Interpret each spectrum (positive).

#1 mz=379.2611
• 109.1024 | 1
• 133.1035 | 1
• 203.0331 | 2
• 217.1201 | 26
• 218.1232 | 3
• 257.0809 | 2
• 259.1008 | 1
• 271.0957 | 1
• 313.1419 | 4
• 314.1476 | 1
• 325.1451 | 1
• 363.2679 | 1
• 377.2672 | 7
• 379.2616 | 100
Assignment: Composition C24H36NaO2+; not identified further. This ion alone may not settle the call. Estimated probability 0.98. tR 519 s.
Assigned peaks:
m/z 217.1201 C12H18NaO2+
m/z 379.2616 C24H36NaO2+ (precursor)

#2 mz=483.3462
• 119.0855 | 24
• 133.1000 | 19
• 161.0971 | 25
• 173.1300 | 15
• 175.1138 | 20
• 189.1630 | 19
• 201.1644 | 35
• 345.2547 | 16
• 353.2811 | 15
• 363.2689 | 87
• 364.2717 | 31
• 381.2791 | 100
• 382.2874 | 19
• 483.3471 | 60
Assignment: Composition C31H47O4+; not identified further. Estimated probability 0.99. tR 522 s.
Assigned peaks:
m/z 119.0855 C9H11+
m/z 161.0971 C11H13O+
m/z 189.1630 C14H21+
m/z 201.1644 C15H21+
m/z 363.2689 C26H35O+
m/z 381.2791 C26H37O2+
m/z 382.2874 C26H38O2+•
m/z 483.3471 C31H47O4+ (precursor)

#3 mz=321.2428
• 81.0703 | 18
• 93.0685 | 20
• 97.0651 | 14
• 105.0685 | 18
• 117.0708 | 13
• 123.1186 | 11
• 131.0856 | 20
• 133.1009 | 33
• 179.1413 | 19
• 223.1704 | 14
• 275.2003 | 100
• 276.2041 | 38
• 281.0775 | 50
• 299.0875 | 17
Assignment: Composition C20H33O3+; not identified further. Estimated probability 1.00. tR 533 s.
Assigned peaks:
m/z 81.0703 C6H9+
m/z 97.0651 C6H9O+
m/z 117.0708 C9H9+
m/z 131.0856 C10H11+
m/z 133.1009 C10H13+
m/z 223.1704 C14H23O2+ (loss of C6H10O)
m/z 275.2003 C18H27O2+ (loss of C2H6O)

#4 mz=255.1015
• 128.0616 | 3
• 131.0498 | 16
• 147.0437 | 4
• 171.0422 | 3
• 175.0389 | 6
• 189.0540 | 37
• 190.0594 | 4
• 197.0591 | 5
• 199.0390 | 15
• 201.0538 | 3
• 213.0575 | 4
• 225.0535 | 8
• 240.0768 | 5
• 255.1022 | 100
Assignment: Composition C16H15O3+; not identified further. Class: Coumarins and derivatives. Estimated probability 1.00. tR 590 s.
Assigned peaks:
m/z 131.0498 C9H7O+
m/z 147.0437 C9H7O2+
m/z 175.0389 C10H7O3+ (loss of C6H8)
m/z 189.0540 C11H9O3+ (loss of C5H6)
m/z 197.0591 C13H9O2+ (loss of C3H6O)
m/z 199.0390 C12H7O3+ (loss of C4H8)
m/z 201.0538 C12H9O3+ (loss of C4H6)
m/z 255.1022 C16H15O3+ (precursor)

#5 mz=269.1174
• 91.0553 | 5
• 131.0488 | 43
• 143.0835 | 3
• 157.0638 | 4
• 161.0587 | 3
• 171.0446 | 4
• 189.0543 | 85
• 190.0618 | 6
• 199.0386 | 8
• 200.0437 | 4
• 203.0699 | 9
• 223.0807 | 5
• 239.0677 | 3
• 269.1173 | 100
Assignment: Composition C17H17O3+; not identified further. Class: Coumarins and derivatives. Estimated probability 0.98. tR 590 s.
Assigned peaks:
m/z 131.0488 C9H7O+
m/z 171.0446 C11H7O2+ (loss of C6H10O)
m/z 189.0543 C11H9O3+ (loss of C6H8)
m/z 199.0386 C12H7O3+ (loss of C5H10)
m/z 203.0699 C12H11O3+ (loss of C5H6)

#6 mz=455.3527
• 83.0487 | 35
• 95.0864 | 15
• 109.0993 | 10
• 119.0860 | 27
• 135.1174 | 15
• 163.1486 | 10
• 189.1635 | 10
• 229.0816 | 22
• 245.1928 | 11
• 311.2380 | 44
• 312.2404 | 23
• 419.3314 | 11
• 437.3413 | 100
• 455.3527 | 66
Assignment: Composition C30H47O3+; not identified further. Estimated probability 1.00. tR 594 s.
Assigned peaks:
m/z 83.0487 C5H7O+
m/z 95.0864 C7H11+
m/z 119.0860 C9H11+
m/z 135.1174 C10H15+
m/z 163.1486 C12H19+
m/z 189.1635 C14H21+
m/z 311.2380 C22H31O+
m/z 419.3314 C30H43O+ (loss of 2 H2O)
m/z 437.3413 C30H45O2+ (loss of H2O)
m/z 455.3527 C30H47O3+ (precursor)
Candidates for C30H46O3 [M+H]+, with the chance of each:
Elemonic acid, CC(C)=CCCC(C(=O)O)C1CCC2(C)C3=C(CCC12C)C1(C)CCC(=O)C(C)(C)C1CC3: 14%
Ganoderic Acid Y, CC(=CCCC(C)C1CCC2(C)C3=CCC4C(C)(CCC(O)C4(C)C)C3=CCC12C)C(=O)O: 4%
none of these: 82%

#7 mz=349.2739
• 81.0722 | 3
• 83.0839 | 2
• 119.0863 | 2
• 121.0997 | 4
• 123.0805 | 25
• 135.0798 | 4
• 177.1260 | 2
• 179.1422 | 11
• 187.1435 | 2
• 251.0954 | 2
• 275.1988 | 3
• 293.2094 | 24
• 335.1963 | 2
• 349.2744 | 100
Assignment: Composition C22H37O3+; not identified further. Estimated probability 0.94. tR 602 s.
Assigned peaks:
m/z 119.0863 C9H11+
m/z 123.0805 C8H11O+
m/z 135.0798 C9H11O+
m/z 179.1422 C12H19O+
m/z 349.2744 C22H37O3+ (precursor)
Candidates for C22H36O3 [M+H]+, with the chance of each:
CCCC=Cc1oc(CCCCCCCCCCC(=O)O)c(C)c1C: 18%
12,15-Epoxy-13,14-dimethyleicosa-10,12,14-trienoic acid, CCCCCc1oc(C=CCCCCCCCCC(=O)O)c(C)c1C: 6%
CC(=O)CCC1C(=O)CCC2CC3(C)C(CCC3OC(C)(C)C)CC21: 5%
C=CCC1(C(C)C)CCC(C)(C(O)CC(=O)C(C)=CCCC(=C)C)O1: 5%
none of these: 66%

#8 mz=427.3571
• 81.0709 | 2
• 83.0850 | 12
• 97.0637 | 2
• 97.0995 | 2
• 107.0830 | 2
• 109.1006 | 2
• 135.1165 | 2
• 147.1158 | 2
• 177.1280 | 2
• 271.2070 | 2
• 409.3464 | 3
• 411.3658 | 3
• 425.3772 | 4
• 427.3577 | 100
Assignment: Composition C29H47O2+; not identified further. Estimated probability 0.99. tR 676 s.
Assigned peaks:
m/z 81.0709 C6H9+
m/z 83.0850 C6H11+
m/z 109.1006 C8H13+
m/z 135.1165 C10H15+
m/z 177.1280 C12H17O+
m/z 409.3464 C29H45O+ (loss of H2O)
m/z 427.3577 C29H47O2+ (precursor)
Candidates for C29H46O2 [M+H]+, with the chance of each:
C=C(C)C(CC)CCC(C)C1CCC2C3CC(O)C4=CC(=O)CCC4(C)C3CCC12C: 20%
C=C(CCC(C)C1CCC2C3CC(C)(O)C4=CC(=O)CCC4(C)C3CCC12C)C(C)C: 7%
CCC(C)=C(C)CCC(C)C1CCC2C3C(=O)C=C4CC(O)CCC4(C)C3CCC12C: 6%
none of these: 67%

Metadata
Sample origin: Citrus sinensis
Mass spectrometer: maXis 4G
Preparation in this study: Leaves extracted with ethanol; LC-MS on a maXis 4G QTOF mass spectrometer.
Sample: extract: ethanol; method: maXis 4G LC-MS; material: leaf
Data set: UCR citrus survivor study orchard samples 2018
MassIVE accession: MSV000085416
